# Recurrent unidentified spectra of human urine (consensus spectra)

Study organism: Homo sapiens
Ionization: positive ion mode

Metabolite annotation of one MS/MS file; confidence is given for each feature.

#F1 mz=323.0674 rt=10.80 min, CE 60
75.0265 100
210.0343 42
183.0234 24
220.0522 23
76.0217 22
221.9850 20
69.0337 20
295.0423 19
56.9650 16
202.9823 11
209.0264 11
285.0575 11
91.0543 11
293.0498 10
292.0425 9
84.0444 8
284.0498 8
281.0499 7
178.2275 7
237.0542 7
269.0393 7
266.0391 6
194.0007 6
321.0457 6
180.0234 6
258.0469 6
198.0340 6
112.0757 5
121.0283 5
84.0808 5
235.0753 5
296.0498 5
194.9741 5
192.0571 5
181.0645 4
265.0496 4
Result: Ion C12H16N2NaO5S+, likely [M+Na]+ of C12H16N2O5S; structure open. Likely class: Carboxylic acids and derivatives. Another ion of the same compound would help confirm this.
Peak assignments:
- m/z 69.0337 C4H5O+
- m/z 75.0265 C3H7S+
- m/z 76.0217 C2H6NS+
- m/z 84.0444 C4H6NO+
- m/z 84.0808 C5H10N+
- m/z 91.0543 C7H7+
- m/z 112.0757 C6H10NO+
- m/z 121.0283 C7H5O2+
- m/z 181.0645 C5H13N2O3S+ (loss of C7H3NaO2)
- m/z 209.0264 C10H9O3S+ (loss of C2H7N2NaO2)
- m/z 235.0753 C8H15N2O4S+ (loss of C4HNaO)
- m/z 237.0542 C7H13N2O5S+ (loss of C5H3Na)

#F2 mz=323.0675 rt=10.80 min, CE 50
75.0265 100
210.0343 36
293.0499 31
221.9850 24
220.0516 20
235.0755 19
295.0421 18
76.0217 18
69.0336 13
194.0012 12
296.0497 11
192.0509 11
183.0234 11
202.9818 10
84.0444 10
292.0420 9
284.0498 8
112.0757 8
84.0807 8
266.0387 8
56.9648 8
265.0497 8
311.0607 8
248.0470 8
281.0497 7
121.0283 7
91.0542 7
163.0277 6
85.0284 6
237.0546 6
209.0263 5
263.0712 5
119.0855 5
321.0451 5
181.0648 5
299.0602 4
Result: Ion C12H16N2NaO5S+, likely [M+Na]+ of C12H16N2O5S; structure open. Another ion of the same compound would help confirm this.
Peak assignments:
- m/z 69.0336 C4H5O+
- m/z 75.0265 C3H7S+
- m/z 76.0217 C2H6NS+
- m/z 84.0444 C4H6NO+
- m/z 84.0807 C5H10N+
- m/z 85.0284 C4H5O2+
- m/z 91.0542 C7H7+
- m/z 112.0757 C6H10NO+
- m/z 119.0855 C9H11+
- m/z 121.0283 C7H5O2+
- m/z 181.0648 C5H13N2O3S+ (loss of C7H3NaO2)
- m/z 192.0509 C7H9N2NaO3+•
- m/z 194.0012 C7H7NaO3S+•
- m/z 209.0263 C10H9O3S+ (loss of C2H7N2NaO2)
- m/z 235.0755 C8H15N2O4S+ (loss of C4HNaO)
- m/z 237.0546 C7H13N2O5S+ (loss of C5H3Na)

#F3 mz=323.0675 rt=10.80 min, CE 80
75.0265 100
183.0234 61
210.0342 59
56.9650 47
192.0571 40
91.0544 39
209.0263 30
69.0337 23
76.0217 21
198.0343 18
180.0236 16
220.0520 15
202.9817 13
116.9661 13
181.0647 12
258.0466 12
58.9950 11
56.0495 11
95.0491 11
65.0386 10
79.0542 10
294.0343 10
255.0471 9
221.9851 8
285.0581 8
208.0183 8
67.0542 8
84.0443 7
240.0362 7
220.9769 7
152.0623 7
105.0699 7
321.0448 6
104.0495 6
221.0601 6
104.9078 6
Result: Ion C12H16N2NaO5S+, likely [M+Na]+ of C12H16N2O5S; structure open. Likely class: Carboxylic acids and derivatives. Another ion of the same compound would help confirm this.
Peak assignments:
- m/z 56.0495 C3H6N+
- m/z 58.9950 C2H3S+
- m/z 65.0386 C5H5+
- m/z 67.0542 C5H7+
- m/z 69.0337 C4H5O+
- m/z 75.0265 C3H7S+
- m/z 76.0217 C2H6NS+
- m/z 79.0542 C6H7+
- m/z 84.0443 C4H6NO+
- m/z 91.0544 C7H7+
- m/z 95.0491 C6H7O+
- m/z 104.0495 C7H6N+
- m/z 105.0699 C8H9+
- m/z 180.0236 C9H8O2S+•
- m/z 181.0647 C5H13N2O3S+ (loss of C7H3NaO2)
- m/z 198.0343 C10H9NNaS+ (loss of C2H7NO5)
- m/z 209.0263 C10H9O3S+ (loss of C2H7N2NaO2)

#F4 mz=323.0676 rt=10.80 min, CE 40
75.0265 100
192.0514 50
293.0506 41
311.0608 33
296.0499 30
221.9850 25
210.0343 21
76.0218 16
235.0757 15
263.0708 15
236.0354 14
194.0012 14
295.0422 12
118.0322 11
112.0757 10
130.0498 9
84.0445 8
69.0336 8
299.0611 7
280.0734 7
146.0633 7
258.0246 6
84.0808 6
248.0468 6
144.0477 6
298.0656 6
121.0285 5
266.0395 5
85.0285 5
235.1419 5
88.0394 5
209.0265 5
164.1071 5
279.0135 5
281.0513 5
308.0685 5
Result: Ion C12H16N2NaO5S+, likely [M+Na]+ of C12H16N2O5S; structure open. Likely class: Carboxylic acids and derivatives. Another ion of the same compound would help confirm this.
Peak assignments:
- m/z 69.0336 C4H5O+
- m/z 75.0265 C3H7S+
- m/z 76.0218 C2H6NS+
- m/z 84.0445 C4H6NO+
- m/z 84.0808 C5H10N+
- m/z 85.0285 C4H5O2+
- m/z 88.0394 C3H6NO2+
- m/z 112.0757 C6H10NO+
- m/z 118.0322 C4H8NOS+
- m/z 121.0285 C7H5O2+
- m/z 130.0498 C5H8NO3+ (loss of C7H8NNaO2S)
- m/z 144.0477 C6H10NOS+ (loss of C6H6NNaO4)
- m/z 146.0633 C6H12NOS+ (loss of C6H4NNaO4)
- m/z 164.1071 C10H14NO+ (loss of C2H2NNaO4S)
- m/z 192.0514 C7H9N2NaO3+•
- m/z 194.0012 C7H7NaO3S+•
- m/z 209.0265 C10H9O3S+ (loss of C2H7N2NaO2)
- m/z 235.0757 C8H15N2O4S+ (loss of C4HNaO)
- m/z 236.0354 C9H11NNaO3S+ (loss of C3H5NO2)

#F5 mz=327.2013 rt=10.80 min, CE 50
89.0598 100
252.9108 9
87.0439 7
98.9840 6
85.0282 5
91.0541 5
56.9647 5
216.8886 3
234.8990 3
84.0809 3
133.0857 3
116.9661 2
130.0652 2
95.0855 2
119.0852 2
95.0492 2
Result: C14H30O8, seen as [M+H]+; assigned to heptaethylene glycol, OCCOCCOCCOCCOCCOCCOCCO. Likely class: Organooxygen compounds.
Structure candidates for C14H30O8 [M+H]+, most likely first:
- 95% heptaethylene glycol, OCCOCCOCCOCCOCCOCCOCCO
- 5% not listed
Peak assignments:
- m/z 85.0282 C4H5O2+
- m/z 87.0439 C4H7O2+
- m/z 89.0598 C4H9O2+
- m/z 91.0541 C7H7+

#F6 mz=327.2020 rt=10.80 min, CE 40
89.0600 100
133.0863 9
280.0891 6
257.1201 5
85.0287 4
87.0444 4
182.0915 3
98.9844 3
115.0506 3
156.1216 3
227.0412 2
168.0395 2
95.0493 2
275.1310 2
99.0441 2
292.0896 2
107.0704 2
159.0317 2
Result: C14H30O8, seen as [M+H]+; assigned to heptaethylene glycol, OCCOCCOCCOCCOCCOCCOCCO. Likely class: Organooxygen compounds.
Structure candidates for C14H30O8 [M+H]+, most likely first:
- 93% heptaethylene glycol, OCCOCCOCCOCCOCCOCCOCCO
- 7% not listed
Peak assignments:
- m/z 85.0287 C4H5O2+
- m/z 89.0600 C4H9O2+
- m/z 133.0863 C6H13O3+ (loss of C8H18O5)

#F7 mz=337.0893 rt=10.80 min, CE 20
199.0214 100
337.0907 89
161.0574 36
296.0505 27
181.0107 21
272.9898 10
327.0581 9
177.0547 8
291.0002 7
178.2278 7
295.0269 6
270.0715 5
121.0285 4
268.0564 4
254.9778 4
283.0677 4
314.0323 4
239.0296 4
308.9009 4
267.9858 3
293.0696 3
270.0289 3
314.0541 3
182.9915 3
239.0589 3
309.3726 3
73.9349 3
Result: Ion C14H18NaO8+, likely [M+Na]+ of C14H18O8; structure open. Likely class: Organooxygen compounds.
Peak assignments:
- m/z 121.0285 C7H5O2+
- m/z 161.0574 C8H10NaO2+ (loss of C6H8O6)
- m/z 177.0547 C10H9O3+ (loss of C4H9NaO5)
- m/z 181.0107 C6H6NaO5+ (loss of C8H12O3)
- m/z 199.0214 C6H8NaO6+ (loss of C8H10O2)
- m/z 296.0505 C11H13NaO8+•
- m/z 337.0907 precursor

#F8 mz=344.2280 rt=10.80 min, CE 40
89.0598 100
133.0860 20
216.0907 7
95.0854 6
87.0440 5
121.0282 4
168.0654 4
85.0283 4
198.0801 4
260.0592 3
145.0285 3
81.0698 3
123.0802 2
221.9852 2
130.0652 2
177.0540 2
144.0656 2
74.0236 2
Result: C14H30O8, seen as [M+NH4]+; assigned to heptaethylene glycol, OCCOCCOCCOCCOCCOCCOCCO. Likely class: Organooxygen compounds.
Structure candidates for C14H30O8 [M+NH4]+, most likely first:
- 93% heptaethylene glycol, OCCOCCOCCOCCOCCOCCOCCO
- 7% not listed
Peak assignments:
- m/z 87.0440 C4H7O2+
- m/z 89.0598 C4H9O2+
- m/z 95.0854 C7H11+
- m/z 121.0282 C7H5O2+
- m/z 133.0860 C6H13O3+
- m/z 168.0654 C8H10NO3+ (loss of C6H24O5)
